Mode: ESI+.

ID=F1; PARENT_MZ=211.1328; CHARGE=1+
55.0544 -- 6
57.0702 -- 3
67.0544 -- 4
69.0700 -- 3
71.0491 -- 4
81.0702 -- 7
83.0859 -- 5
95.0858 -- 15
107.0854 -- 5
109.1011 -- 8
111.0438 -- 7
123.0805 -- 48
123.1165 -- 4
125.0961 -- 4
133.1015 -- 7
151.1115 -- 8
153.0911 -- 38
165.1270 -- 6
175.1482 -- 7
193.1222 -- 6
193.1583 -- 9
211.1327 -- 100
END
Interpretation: Ion formula C12H19O3+; adduct and structure open. Confidence 1.00. RT = 14.8 min Energy setting: 30.
Assigned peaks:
55.0544 = C4H7+ (loss of C8H12O3)
57.0702 = C4H9+ (loss of C8H10O3)
67.0544 = C5H7+ (loss of C7H12O3)
69.0700 = C5H9+ (loss of C7H10O3)
71.0491 = C4H7O+ (loss of C8H12O2)
81.0702 = C6H9+ (loss of C6H10O3)
83.0859 = C6H11+ (loss of C6H8O3)
95.0858 = C7H11+ (loss of C5H8O3)
107.0854 = C8H11+ (loss of C4H8O3)
109.1011 = C8H13+ (loss of C4H6O3)
111.0438 = C6H7O2+ (loss of C6H12O)
123.0805 = C8H11O+ (loss of C4H8O2)
123.1165 = C9H15+ (loss of C3H4O3)
125.0961 = C8H13O+ (loss of C4H6O2)
133.1015 = C10H13+ (loss of C2H6O3)
151.1115 = C10H15O+ (loss of C2H4O2)
153.0911 = C9H13O2+ (loss of C3H6O)
165.1270 = C11H17O+ (loss of CH2O2)
193.1222 = C12H17O2+ (loss of H2O)
211.1327 = C12H19O3+ precursor

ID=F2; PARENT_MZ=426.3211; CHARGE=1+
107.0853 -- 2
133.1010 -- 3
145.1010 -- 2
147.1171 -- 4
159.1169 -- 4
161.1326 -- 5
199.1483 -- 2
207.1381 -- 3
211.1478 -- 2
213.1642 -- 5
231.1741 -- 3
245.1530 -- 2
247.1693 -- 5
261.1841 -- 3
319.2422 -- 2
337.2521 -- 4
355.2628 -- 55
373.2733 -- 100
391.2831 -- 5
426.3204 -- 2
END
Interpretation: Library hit: cholic acid; C24H40O5; [M+NH4]+; CC(CCC(=O)O)C1CCC2C3C(O)CC4CC(O)CCC4(C)C3CC(O)C12C. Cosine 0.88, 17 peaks. RT = 14.8 min Energy setting: 30.
Assigned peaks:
107.0853 = C8H11+
145.1010 = C11H13+
147.1171 = C11H15+
159.1169 = C12H15+
161.1326 = C12H17+
199.1483 = C15H19+
211.1478 = C16H19+
213.1642 = C16H21+
337.2521 = C24H33O+ (loss of H11NO4)
355.2628 = C24H35O2+ (loss of H9NO3)
373.2733 = C24H37O3+ (loss of 2 H2O + NH3)
426.3204 = C24H44NO5+ precursor

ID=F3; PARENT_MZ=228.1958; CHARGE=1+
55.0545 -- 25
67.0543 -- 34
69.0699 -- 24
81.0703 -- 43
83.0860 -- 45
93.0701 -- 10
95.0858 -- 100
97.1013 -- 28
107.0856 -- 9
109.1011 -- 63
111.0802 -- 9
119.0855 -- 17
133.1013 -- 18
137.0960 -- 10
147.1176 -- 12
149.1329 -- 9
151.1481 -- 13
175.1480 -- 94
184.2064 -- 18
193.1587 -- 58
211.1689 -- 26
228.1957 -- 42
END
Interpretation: Ion formula C13H26NO2+; adduct and structure open. Class: Fatty Acyls. Confidence 1.00. RT = 14.9 min Energy setting: 30.
Assigned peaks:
55.0545 = C4H7+ (loss of C9H19NO2)
67.0543 = C5H7+ (loss of C8H19NO2)
69.0699 = C5H9+ (loss of C8H17NO2)
81.0703 = C6H9+ (loss of C7H17NO2)
83.0860 = C6H11+ (loss of C7H15NO2)
93.0701 = C7H9+ (loss of C6H17NO2)
95.0858 = C7H11+ (loss of C6H15NO2)
97.1013 = C7H13+ (loss of C6H13NO2)
107.0856 = C8H11+ (loss of C5H15NO2)
109.1011 = C8H13+ (loss of C5H13NO2)
111.0802 = C7H11O+ (loss of C6H15NO)
119.0855 = C9H11+ (loss of C4H15NO2)
133.1013 = C10H13+ (loss of C3H13NO2)
147.1176 = C11H15+ (loss of C2H11NO2)
149.1329 = C11H17+ (loss of C2H9NO2)
151.1481 = C11H19+ (loss of C2H7NO2)
175.1480 = C13H19+ (loss of 2 H2O + NH3)
184.2064 = C12H26N+ (loss of CO2)
193.1587 = C13H21O+ (loss of H2O + NH3)
211.1689 = C13H23O2+ (loss of NH3)
228.1957 = C13H26NO2+ precursor

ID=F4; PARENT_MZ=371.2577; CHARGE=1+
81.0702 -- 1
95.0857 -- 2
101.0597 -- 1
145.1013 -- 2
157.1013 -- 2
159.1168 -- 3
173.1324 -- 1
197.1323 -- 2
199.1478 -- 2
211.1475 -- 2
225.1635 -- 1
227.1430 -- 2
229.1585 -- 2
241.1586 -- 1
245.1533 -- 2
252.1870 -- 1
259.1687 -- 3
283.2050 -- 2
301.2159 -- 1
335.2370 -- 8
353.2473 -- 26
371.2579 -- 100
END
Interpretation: Ion formula C24H35O3+; adduct and structure open. Class: Steroids and steroid derivatives. Confidence 1.00. RT = 14.9 min Energy setting: 30.
Assigned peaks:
81.0702 = C6H9+
95.0857 = C7H11+
101.0597 = C5H9O2+
145.1013 = C11H13+
157.1013 = C12H13+
159.1168 = C12H15+
173.1324 = C13H17+ (loss of C11H18O3)
197.1323 = C15H17+ (loss of C9H18O3)
199.1478 = C15H19+ (loss of C9H16O3)
211.1475 = C16H19+ (loss of C8H16O3)
225.1635 = C17H21+ (loss of C7H14O3)
227.1430 = C16H19O+ (loss of C8H16O2)
229.1585 = C16H21O+ (loss of C8H14O2)
241.1586 = C17H21O+ (loss of C7H14O2)
245.1533 = C16H21O2+ (loss of C8H14O)
259.1687 = C17H23O2+ (loss of C7H12O)
283.2050 = C20H27O+ (loss of C4H8O2)
301.2159 = C20H29O2+ (loss of C4H6O)
335.2370 = C24H31O+ (loss of 2 H2O)
353.2473 = C24H33O2+ (loss of H2O)
371.2579 = C24H35O3+ precursor

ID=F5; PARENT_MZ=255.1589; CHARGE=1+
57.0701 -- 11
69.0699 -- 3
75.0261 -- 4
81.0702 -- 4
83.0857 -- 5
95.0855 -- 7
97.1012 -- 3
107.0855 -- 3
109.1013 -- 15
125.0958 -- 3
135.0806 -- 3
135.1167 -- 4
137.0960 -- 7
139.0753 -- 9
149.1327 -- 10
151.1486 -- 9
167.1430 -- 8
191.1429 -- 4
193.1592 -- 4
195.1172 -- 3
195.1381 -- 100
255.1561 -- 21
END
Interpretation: Ion formula C14H23O4+; adduct and structure open. Confidence 0.99. RT = 14.9 min Energy setting: 30.
Assigned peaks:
57.0701 = C4H9+ (loss of C10H14O4)
81.0702 = C6H9+ (loss of C8H14O4)
83.0857 = C6H11+ (loss of C8H12O4)
95.0855 = C7H11+ (loss of C7H12O4)
109.1013 = C8H13+ (loss of C6H10O4)
137.0960 = C9H13O+ (loss of C5H10O3)
139.0753 = C8H11O2+ (loss of C6H12O2)
149.1327 = C11H17+ (loss of C3H6O4)
151.1486 = C11H19+ (loss of C3H4O4)
167.1430 = C11H19O+ (loss of C3H4O3)
195.1381 = C12H19O2+ (loss of C2H4O2)

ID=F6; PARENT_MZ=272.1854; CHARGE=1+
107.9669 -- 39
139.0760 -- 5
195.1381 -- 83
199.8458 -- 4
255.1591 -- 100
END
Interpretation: C14H26NO4+; most likely C14H22O4 as [M+NH4]+. No structure assigned. Confidence 0.99. RT = 14.9 min Energy setting: 30.
Assigned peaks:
139.0760 = C8H11O2+ (loss of C6H15NO2)
195.1381 = C12H19O2+ (loss of C2H7NO2)
255.1591 = C14H23O4+ (loss of NH3)

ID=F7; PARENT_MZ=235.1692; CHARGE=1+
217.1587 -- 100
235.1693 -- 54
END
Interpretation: Ion formula C15H23O2+; adduct and structure open. Confidence 0.99. RT = 14.9 min Energy setting: 30.
Assigned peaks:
217.1587 = C15H21O+ (loss of H2O)
235.1693 = C15H23O2+ precursor

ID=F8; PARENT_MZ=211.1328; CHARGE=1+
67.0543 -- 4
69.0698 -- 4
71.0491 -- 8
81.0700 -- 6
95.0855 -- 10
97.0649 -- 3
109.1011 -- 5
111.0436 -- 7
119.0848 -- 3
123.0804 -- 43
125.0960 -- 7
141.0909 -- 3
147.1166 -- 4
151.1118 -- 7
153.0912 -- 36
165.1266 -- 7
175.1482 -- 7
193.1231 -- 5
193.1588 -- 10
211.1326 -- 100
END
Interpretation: Ion formula C12H19O3+; adduct and structure open. Confidence 1.00. RT = 14.9 min Energy setting: 30.
Assigned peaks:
67.0543 = C5H7+ (loss of C7H12O3)
69.0698 = C5H9+ (loss of C7H10O3)
71.0491 = C4H7O+ (loss of C8H12O2)
81.0700 = C6H9+ (loss of C6H10O3)
95.0855 = C7H11+ (loss of C5H8O3)
97.0649 = C6H9O+ (loss of C6H10O2)
109.1011 = C8H13+ (loss of C4H6O3)
111.0436 = C6H7O2+ (loss of C6H12O)
119.0848 = C9H11+ (loss of C3H8O3)
123.0804 = C8H11O+ (loss of C4H8O2)
125.0960 = C8H13O+ (loss of C4H6O2)
141.0909 = C8H13O2+ (loss of C4H6O)
147.1166 = C11H15+ (loss of CH2O2 + H2O)
151.1118 = C10H15O+ (loss of C2H4O2)
153.0912 = C9H13O2+ (loss of C3H6O)
165.1266 = C11H17O+ (loss of CH2O2)
193.1231 = C12H17O2+ (loss of H2O)
211.1326 = C12H19O3+ precursor

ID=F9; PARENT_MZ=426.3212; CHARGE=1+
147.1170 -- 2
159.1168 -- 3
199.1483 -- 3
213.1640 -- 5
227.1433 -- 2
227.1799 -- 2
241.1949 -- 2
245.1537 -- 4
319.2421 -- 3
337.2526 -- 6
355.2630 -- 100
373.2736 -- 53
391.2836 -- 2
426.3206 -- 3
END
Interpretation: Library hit: cholic acid; C24H40O5; [M+NH4]+; CC(CCC(=O)O)C1CCC2C3C(O)CC4CC(O)CCC4(C)C3CC(O)C12C. Isomers are not excluded. Belongs to Lipids and lipid-like molecules > Steroids and steroid derivatives. RT = 14.9 min Energy setting: 30.
Assigned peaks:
147.1170 = C11H15+
159.1168 = C12H15+
199.1483 = C15H19+
213.1640 = C16H21+
227.1433 = C16H19O+ (loss of C8H25NO4)
227.1799 = C17H23+ (loss of C7H21NO5)
337.2526 = C24H33O+ (loss of H11NO4)
355.2630 = C24H35O2+ (loss of H9NO3)
373.2736 = C24H37O3+ (loss of 2 H2O + NH3)
391.2836 = C24H39O4+ (loss of H2O + NH3)
426.3206 = C24H44NO5+ precursor

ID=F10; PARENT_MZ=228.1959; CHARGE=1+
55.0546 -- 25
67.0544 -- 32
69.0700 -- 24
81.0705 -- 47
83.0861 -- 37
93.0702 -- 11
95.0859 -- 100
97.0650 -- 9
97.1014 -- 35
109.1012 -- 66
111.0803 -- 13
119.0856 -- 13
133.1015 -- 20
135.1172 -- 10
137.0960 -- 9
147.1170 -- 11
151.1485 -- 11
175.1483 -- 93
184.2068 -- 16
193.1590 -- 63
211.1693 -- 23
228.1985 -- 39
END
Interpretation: Ion formula C13H26NO2+; adduct and structure open. Class: Fatty Acyls. Confidence 1.00. RT = 14.9 min Energy setting: 30.
Assigned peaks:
55.0546 = C4H7+ (loss of C9H19NO2)
67.0544 = C5H7+ (loss of C8H19NO2)
69.0700 = C5H9+ (loss of C8H17NO2)
81.0705 = C6H9+ (loss of C7H17NO2)
83.0861 = C6H11+ (loss of C7H15NO2)
93.0702 = C7H9+ (loss of C6H17NO2)
95.0859 = C7H11+ (loss of C6H15NO2)
97.0650 = C6H9O+ (loss of C7H17NO)
97.1014 = C7H13+ (loss of C6H13NO2)
109.1012 = C8H13+ (loss of C5H13NO2)
111.0803 = C7H11O+ (loss of C6H15NO)
119.0856 = C9H11+ (loss of C4H15NO2)
133.1015 = C10H13+ (loss of C3H13NO2)
135.1172 = C10H15+ (loss of C3H11NO2)
147.1170 = C11H15+ (loss of C2H11NO2)
151.1485 = C11H19+ (loss of C2H7NO2)
175.1483 = C13H19+ (loss of 2 H2O + NH3)
184.2068 = C12H26N+ (loss of CO2)
193.1590 = C13H21O+ (loss of H2O + NH3)
211.1693 = C13H23O2+ (loss of NH3)
228.1985 = C13H26NO2+ precursor

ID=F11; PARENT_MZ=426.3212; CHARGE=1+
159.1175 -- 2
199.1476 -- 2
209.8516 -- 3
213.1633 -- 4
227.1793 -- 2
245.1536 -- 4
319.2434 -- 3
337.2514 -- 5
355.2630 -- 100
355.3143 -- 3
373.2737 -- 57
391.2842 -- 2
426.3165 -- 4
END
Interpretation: C24H40O5, seen as [M+NH4]+. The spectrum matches cholic acid, CC(CCC(=O)O)C1CCC2C3C(O)CC4CC(O)CCC4(C)C3CC(O)C12C (MSI level 2). A positional isomer or stereoisomer could give the same spectrum. Class: Lipids and lipid-like molecules > Steroids and steroid derivatives. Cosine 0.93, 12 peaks. RT = 15.0 min Energy setting: 30.
Assigned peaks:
159.1175 = C12H15+
199.1476 = C15H19+
213.1633 = C16H21+
227.1793 = C17H23+ (loss of C7H21NO5)
355.2630 = C24H35O2+ (loss of H9NO3)
373.2737 = C24H37O3+ (loss of 2 H2O + NH3)
391.2842 = C24H39O4+ (loss of H2O + NH3)

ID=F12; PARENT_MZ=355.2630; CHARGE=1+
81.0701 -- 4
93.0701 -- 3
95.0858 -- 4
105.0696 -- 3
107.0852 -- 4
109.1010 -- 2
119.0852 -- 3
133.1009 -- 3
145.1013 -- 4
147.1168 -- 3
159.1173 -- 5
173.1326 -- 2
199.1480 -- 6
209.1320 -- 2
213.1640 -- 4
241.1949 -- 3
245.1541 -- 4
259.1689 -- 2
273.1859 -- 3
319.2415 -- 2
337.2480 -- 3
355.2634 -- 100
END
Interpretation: Ion formula C24H35O2+; adduct and structure open. Class: Steroids and steroid derivatives. May be an in-source fragment. Confidence 1.00. Possibly an in-source product of F11. RT = 15.0 min Energy setting: 30.
Assigned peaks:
81.0701 = C6H9+
93.0701 = C7H9+
95.0858 = C7H11+
105.0696 = C8H9+
107.0852 = C8H11+
109.1010 = C8H13+
119.0852 = C9H11+
133.1009 = C10H13+
145.1013 = C11H13+
147.1168 = C11H15+
159.1173 = C12H15+ (loss of C12H20O2)
173.1326 = C13H17+ (loss of C11H18O2)
199.1480 = C15H19+ (loss of C9H16O2)
209.1320 = C16H17+ (loss of C8H18O2)
213.1640 = C16H21+ (loss of C8H14O2)
241.1949 = C18H25+ (loss of C6H10O2)
245.1541 = C16H21O2+ (loss of C8H14)
259.1689 = C17H23O2+ (loss of C7H12)
273.1859 = C18H25O2+ (loss of C6H10)
319.2415 = C24H31+ (loss of 2 H2O)
355.2634 = C24H35O2+ precursor

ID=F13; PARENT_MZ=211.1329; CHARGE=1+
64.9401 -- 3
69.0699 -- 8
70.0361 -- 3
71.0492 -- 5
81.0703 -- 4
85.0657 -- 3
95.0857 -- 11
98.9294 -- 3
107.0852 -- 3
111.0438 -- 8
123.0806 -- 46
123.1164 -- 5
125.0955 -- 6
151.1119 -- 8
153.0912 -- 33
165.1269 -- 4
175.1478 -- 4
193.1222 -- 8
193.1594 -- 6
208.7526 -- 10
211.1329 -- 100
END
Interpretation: Ion formula C12H19O3+; adduct and structure open. Confidence 1.00. RT = 15.0 min Energy setting: 30.
Assigned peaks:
69.0699 = C5H9+ (loss of C7H10O3)
71.0492 = C4H7O+ (loss of C8H12O2)
81.0703 = C6H9+ (loss of C6H10O3)
85.0657 = C5H9O+ (loss of C7H10O2)
95.0857 = C7H11+ (loss of C5H8O3)
107.0852 = C8H11+ (loss of C4H8O3)
111.0438 = C6H7O2+ (loss of C6H12O)
123.0806 = C8H11O+ (loss of C4H8O2)
123.1164 = C9H15+ (loss of C3H4O3)
125.0955 = C8H13O+ (loss of C4H6O2)
151.1119 = C10H15O+ (loss of C2H4O2)
153.0912 = C9H13O2+ (loss of C3H6O)
165.1269 = C11H17O+ (loss of CH2O2)
193.1222 = C12H17O2+ (loss of H2O)
211.1329 = C12H19O3+ precursor

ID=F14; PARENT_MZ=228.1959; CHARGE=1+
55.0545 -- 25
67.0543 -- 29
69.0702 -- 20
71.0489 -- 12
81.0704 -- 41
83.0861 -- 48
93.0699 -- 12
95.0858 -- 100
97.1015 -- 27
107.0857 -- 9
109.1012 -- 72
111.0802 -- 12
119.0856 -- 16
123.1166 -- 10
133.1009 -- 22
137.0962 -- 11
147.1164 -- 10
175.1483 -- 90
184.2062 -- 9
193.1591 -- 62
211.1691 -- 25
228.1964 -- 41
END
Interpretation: Ion formula C13H26NO2+; adduct and structure open. Confidence 1.00. RT = 15.0 min Energy setting: 30.
Assigned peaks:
55.0545 = C4H7+ (loss of C9H19NO2)
67.0543 = C5H7+ (loss of C8H19NO2)
69.0702 = C5H9+ (loss of C8H17NO2)
71.0489 = C4H7O+ (loss of C9H19NO)
81.0704 = C6H9+ (loss of C7H17NO2)
83.0861 = C6H11+ (loss of C7H15NO2)
93.0699 = C7H9+ (loss of C6H17NO2)
95.0858 = C7H11+ (loss of C6H15NO2)
97.1015 = C7H13+ (loss of C6H13NO2)
107.0857 = C8H11+ (loss of C5H15NO2)
109.1012 = C8H13+ (loss of C5H13NO2)
111.0802 = C7H11O+ (loss of C6H15NO)
119.0856 = C9H11+ (loss of C4H15NO2)
123.1166 = C9H15+ (loss of C4H11NO2)
133.1009 = C10H13+ (loss of C3H13NO2)
147.1164 = C11H15+ (loss of C2H11NO2)
175.1483 = C13H19+ (loss of 2 H2O + NH3)
184.2062 = C12H26N+ (loss of CO2)
193.1591 = C13H21O+ (loss of H2O + NH3)
211.1691 = C13H23O2+ (loss of NH3)
228.1964 = C13H26NO2+ precursor

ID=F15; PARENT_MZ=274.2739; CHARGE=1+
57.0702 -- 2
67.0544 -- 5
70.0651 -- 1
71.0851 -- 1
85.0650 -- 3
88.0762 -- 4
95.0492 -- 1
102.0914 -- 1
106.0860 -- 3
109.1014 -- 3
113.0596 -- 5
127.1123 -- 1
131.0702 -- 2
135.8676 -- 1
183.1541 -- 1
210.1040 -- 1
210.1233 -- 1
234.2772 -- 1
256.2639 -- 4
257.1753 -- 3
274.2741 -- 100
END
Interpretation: Ion formula C16H36NO2+; adduct and structure open. Confidence 1.00. RT = 15.0 min Energy setting: 30.
Assigned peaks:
57.0702 = C4H9+
67.0544 = C5H7+
71.0851 = C5H11+
85.0650 = C5H9O+ (loss of C11H27NO)
109.1014 = C8H13+ (loss of C8H23NO2)
127.1123 = C8H15O+ (loss of C8H21NO)
256.2639 = C16H34NO+ (loss of H2O)
274.2741 = C16H36NO2+ precursor

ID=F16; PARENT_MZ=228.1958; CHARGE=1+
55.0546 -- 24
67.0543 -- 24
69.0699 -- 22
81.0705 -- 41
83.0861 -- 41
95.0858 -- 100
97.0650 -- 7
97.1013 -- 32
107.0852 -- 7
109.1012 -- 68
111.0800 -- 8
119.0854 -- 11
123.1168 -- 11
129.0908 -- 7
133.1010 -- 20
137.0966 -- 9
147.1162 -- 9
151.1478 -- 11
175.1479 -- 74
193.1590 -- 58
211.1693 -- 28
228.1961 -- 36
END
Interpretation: Ion formula C13H26NO2+; adduct and structure open. Class: Fatty Acyls. Confidence 1.00. RT = 15.1 min Energy setting: 30.
Assigned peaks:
55.0546 = C4H7+ (loss of C9H19NO2)
67.0543 = C5H7+ (loss of C8H19NO2)
69.0699 = C5H9+ (loss of C8H17NO2)
81.0705 = C6H9+ (loss of C7H17NO2)
83.0861 = C6H11+ (loss of C7H15NO2)
95.0858 = C7H11+ (loss of C6H15NO2)
97.0650 = C6H9O+ (loss of C7H17NO)
97.1013 = C7H13+ (loss of C6H13NO2)
107.0852 = C8H11+ (loss of C5H15NO2)
109.1012 = C8H13+ (loss of C5H13NO2)
111.0800 = C7H11O+ (loss of C6H15NO)
119.0854 = C9H11+ (loss of C4H15NO2)
123.1168 = C9H15+ (loss of C4H11NO2)
129.0908 = C7H13O2+ (loss of C6H13N)
133.1010 = C10H13+ (loss of C3H13NO2)
147.1162 = C11H15+ (loss of C2H11NO2)
151.1478 = C11H19+ (loss of C2H7NO2)
175.1479 = C13H19+ (loss of 2 H2O + NH3)
193.1590 = C13H21O+ (loss of H2O + NH3)
211.1693 = C13H23O2+ (loss of NH3)
228.1961 = C13H26NO2+ precursor

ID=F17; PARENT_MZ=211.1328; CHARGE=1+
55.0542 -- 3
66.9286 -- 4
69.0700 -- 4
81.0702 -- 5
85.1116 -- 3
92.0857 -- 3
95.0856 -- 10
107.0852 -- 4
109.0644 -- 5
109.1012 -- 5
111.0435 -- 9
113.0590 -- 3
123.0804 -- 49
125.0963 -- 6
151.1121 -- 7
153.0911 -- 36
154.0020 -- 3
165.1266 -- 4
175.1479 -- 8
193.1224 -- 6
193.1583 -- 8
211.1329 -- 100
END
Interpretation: Ion formula C12H19O3+; adduct and structure open. Confidence 1.00. RT = 15.1 min Energy setting: 30.
Assigned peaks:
55.0542 = C4H7+ (loss of C8H12O3)
69.0700 = C5H9+ (loss of C7H10O3)
81.0702 = C6H9+ (loss of C6H10O3)
95.0856 = C7H11+ (loss of C5H8O3)
107.0852 = C8H11+ (loss of C4H8O3)
109.0644 = C7H9O+ (loss of C5H10O2)
109.1012 = C8H13+ (loss of C4H6O3)
111.0435 = C6H7O2+ (loss of C6H12O)
113.0590 = C6H9O2+ (loss of C6H10O)
123.0804 = C8H11O+ (loss of C4H8O2)
125.0963 = C8H13O+ (loss of C4H6O2)
151.1121 = C10H15O+ (loss of C2H4O2)
153.0911 = C9H13O2+ (loss of C3H6O)
165.1266 = C11H17O+ (loss of CH2O2)
193.1224 = C12H17O2+ (loss of H2O)
211.1329 = C12H19O3+ precursor

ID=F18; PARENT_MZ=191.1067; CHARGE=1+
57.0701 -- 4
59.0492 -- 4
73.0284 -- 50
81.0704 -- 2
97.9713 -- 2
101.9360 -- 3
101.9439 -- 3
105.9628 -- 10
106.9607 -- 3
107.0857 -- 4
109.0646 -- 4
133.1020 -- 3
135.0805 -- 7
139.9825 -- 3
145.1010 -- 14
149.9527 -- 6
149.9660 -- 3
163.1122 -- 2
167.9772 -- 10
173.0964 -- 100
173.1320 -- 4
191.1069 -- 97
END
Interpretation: Ion formula C12H15O2+; adduct and structure open. Confidence 0.98. RT = 15.1 min Energy setting: 30.
Assigned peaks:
73.0284 = C3H5O2+ (loss of C9H10)
107.0857 = C8H11+ (loss of C4H4O2)
109.0646 = C7H9O+ (loss of C5H6O)
135.0805 = C9H11O+ (loss of C3H4O)
145.1010 = C11H13+ (loss of CH2O2)
173.0964 = C12H13O+ (loss of H2O)
191.1069 = C12H15O2+ precursor
Ranked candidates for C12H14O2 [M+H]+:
Butylphthalide, CCCCC1OC(=O)c2ccccc21 0.39
6,7-dimethyl-4a,5,8,8a-tetrahydronaphthalene-1,4-dione, CC1=C(C)CC2C(=O)C=CC(=O)C2C1 0.09
3-butan-2-yl-3H-2-benzofuran-1-one, CCC(C)C1OC(=O)c2ccccc21 0.07
something else 0.45

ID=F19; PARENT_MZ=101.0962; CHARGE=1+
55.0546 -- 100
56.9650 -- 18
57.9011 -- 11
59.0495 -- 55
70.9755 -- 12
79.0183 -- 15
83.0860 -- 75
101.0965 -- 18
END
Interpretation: C6H13O+; most likely C6H12O as [M+H]+. No structure assigned. Confidence 0.86. RT = 15.1 min Energy setting: 30.
Assigned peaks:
55.0546 = C4H7+ (loss of C2H6O)
59.0495 = C3H7O+ (loss of C3H6)
83.0860 = C6H11+ (loss of H2O)
101.0965 = C6H13O+ precursor
Ranked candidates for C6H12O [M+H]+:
Ethyl isopropyl ketone, CCC(=O)C(C)C 0.12
Methyl isobutyl ketone, CC(=O)CC(C)C 0.03
something else 0.85

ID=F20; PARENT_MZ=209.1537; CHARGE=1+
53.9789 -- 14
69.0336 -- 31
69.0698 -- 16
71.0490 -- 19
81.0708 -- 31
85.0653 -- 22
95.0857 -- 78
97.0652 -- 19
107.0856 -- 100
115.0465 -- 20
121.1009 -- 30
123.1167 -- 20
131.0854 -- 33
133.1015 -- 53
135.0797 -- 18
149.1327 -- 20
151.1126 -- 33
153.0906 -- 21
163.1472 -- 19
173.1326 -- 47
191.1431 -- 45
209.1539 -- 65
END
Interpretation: Ion formula C13H21O2+; adduct and structure open. Confidence 1.00. RT = 15.1 min Energy setting: 30.
Assigned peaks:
69.0336 = C4H5O+ (loss of C9H16O)
69.0698 = C5H9+ (loss of C8H12O2)
71.0490 = C4H7O+ (loss of C9H14O)
81.0708 = C6H9+ (loss of C7H12O2)
85.0653 = C5H9O+ (loss of C8H12O)
95.0857 = C7H11+ (loss of C6H10O2)
97.0652 = C6H9O+ (loss of C7H12O)
107.0856 = C8H11+ (loss of C5H10O2)
121.1009 = C9H13+ (loss of C4H8O2)
123.1167 = C9H15+ (loss of C4H6O2)
131.0854 = C10H11+ (loss of C3H10O2)
133.1015 = C10H13+ (loss of C3H8O2)
135.0797 = C9H11O+ (loss of C4H10O)
149.1327 = C11H17+ (loss of C2H4O2)
151.1126 = C10H15O+ (loss of C3H6O)
153.0906 = C9H13O2+ (loss of C4H8)
173.1326 = C13H17+ (loss of 2 H2O)
191.1431 = C13H19O+ (loss of H2O)
209.1539 = C13H21O2+ precursor

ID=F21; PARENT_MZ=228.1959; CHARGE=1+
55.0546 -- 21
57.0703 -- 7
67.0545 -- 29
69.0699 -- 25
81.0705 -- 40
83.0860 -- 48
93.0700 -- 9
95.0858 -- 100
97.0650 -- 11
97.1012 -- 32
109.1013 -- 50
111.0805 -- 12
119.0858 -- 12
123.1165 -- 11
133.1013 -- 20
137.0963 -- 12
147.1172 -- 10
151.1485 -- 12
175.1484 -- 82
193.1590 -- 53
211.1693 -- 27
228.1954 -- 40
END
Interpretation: Ion formula C13H26NO2+; adduct and structure open. Class: Fatty Acyls. Confidence 1.00. RT = 15.2 min Energy setting: 30.
Assigned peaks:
55.0546 = C4H7+ (loss of C9H19NO2)
57.0703 = C4H9+ (loss of C9H17NO2)
67.0545 = C5H7+ (loss of C8H19NO2)
69.0699 = C5H9+ (loss of C8H17NO2)
81.0705 = C6H9+ (loss of C7H17NO2)
83.0860 = C6H11+ (loss of C7H15NO2)
93.0700 = C7H9+ (loss of C6H17NO2)
95.0858 = C7H11+ (loss of C6H15NO2)
97.0650 = C6H9O+ (loss of C7H17NO)
97.1012 = C7H13+ (loss of C6H13NO2)
109.1013 = C8H13+ (loss of C5H13NO2)
111.0805 = C7H11O+ (loss of C6H15NO)
119.0858 = C9H11+ (loss of C4H15NO2)
123.1165 = C9H15+ (loss of C4H11NO2)
133.1013 = C10H13+ (loss of C3H13NO2)
147.1172 = C11H15+ (loss of C2H11NO2)
151.1485 = C11H19+ (loss of C2H7NO2)
175.1484 = C13H19+ (loss of 2 H2O + NH3)
193.1590 = C13H21O+ (loss of H2O + NH3)
211.1693 = C13H23O2+ (loss of NH3)
228.1954 = C13H26NO2+ precursor

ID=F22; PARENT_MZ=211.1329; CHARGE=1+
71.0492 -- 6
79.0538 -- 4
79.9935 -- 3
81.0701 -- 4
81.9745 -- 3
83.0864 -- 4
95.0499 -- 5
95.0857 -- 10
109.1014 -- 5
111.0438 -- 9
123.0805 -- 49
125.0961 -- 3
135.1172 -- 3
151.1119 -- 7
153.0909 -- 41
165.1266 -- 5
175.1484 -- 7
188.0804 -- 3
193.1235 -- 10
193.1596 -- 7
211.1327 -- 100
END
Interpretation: Ion formula C12H19O3+; adduct and structure open. Confidence 1.00. RT = 15.2 min Energy setting: 30.
Assigned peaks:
71.0492 = C4H7O+ (loss of C8H12O2)
79.0538 = C6H7+ (loss of C6H12O3)
81.0701 = C6H9+ (loss of C6H10O3)
83.0864 = C6H11+ (loss of C6H8O3)
95.0499 = C6H7O+ (loss of C6H12O2)
95.0857 = C7H11+ (loss of C5H8O3)
109.1014 = C8H13+ (loss of C4H6O3)
111.0438 = C6H7O2+ (loss of C6H12O)
123.0805 = C8H11O+ (loss of C4H8O2)
125.0961 = C8H13O+ (loss of C4H6O2)
135.1172 = C10H15+ (loss of C2H4O3)
151.1119 = C10H15O+ (loss of C2H4O2)
153.0909 = C9H13O2+ (loss of C3H6O)
165.1266 = C11H17O+ (loss of CH2O2)
211.1327 = C12H19O3+ precursor

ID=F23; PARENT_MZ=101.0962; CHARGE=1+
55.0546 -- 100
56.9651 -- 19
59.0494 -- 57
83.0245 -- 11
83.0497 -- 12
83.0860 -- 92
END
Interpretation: C6H13O+; most likely C6H12O as [M+H]+. No structure assigned. Confidence 0.72. RT = 15.2 min Energy setting: 30.
Assigned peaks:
55.0546 = C4H7+ (loss of C2H6O)
59.0494 = C3H7O+ (loss of C3H6)
83.0860 = C6H11+ (loss of H2O)

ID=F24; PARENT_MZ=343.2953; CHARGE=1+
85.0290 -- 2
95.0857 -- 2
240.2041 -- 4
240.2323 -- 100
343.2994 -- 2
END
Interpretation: Ion formula C19H39N2O3+; adduct and structure open. Class: Carboxylic acids and derivatives. Confidence 0.99. RT = 15.2 min Energy setting: 30.
Assigned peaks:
240.2323 = C15H30NO+ (loss of C4H9NO2)
343.2994 = C19H39N2O3+ precursor

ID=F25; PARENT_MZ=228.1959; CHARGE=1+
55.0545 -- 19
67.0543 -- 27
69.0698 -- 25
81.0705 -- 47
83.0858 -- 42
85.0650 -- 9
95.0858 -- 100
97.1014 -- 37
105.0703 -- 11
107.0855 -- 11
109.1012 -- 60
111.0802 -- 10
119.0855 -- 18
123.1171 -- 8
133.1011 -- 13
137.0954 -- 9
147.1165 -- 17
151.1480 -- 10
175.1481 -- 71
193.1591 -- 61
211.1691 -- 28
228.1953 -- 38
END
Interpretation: Ion formula C13H26NO2+; adduct and structure open. Class: Fatty Acyls. Confidence 1.00. RT = 15.3 min Energy setting: 30.
Assigned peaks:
55.0545 = C4H7+ (loss of C9H19NO2)
67.0543 = C5H7+ (loss of C8H19NO2)
69.0698 = C5H9+ (loss of C8H17NO2)
81.0705 = C6H9+ (loss of C7H17NO2)
83.0858 = C6H11+ (loss of C7H15NO2)
85.0650 = C5H9O+ (loss of C8H17NO)
95.0858 = C7H11+ (loss of C6H15NO2)
97.1014 = C7H13+ (loss of C6H13NO2)
105.0703 = C8H9+ (loss of C5H17NO2)
107.0855 = C8H11+ (loss of C5H15NO2)
109.1012 = C8H13+ (loss of C5H13NO2)
111.0802 = C7H11O+ (loss of C6H15NO)
119.0855 = C9H11+ (loss of C4H15NO2)
123.1171 = C9H15+ (loss of C4H11NO2)
133.1011 = C10H13+ (loss of C3H13NO2)
147.1165 = C11H15+ (loss of C2H11NO2)
151.1480 = C11H19+ (loss of C2H7NO2)
175.1481 = C13H19+ (loss of 2 H2O + NH3)
193.1591 = C13H21O+ (loss of H2O + NH3)
211.1691 = C13H23O2+ (loss of NH3)
228.1953 = C13H26NO2+ precursor

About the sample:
MS platform: Thermo Q Exactive Orbitrap
Run type: pooled QC
Sample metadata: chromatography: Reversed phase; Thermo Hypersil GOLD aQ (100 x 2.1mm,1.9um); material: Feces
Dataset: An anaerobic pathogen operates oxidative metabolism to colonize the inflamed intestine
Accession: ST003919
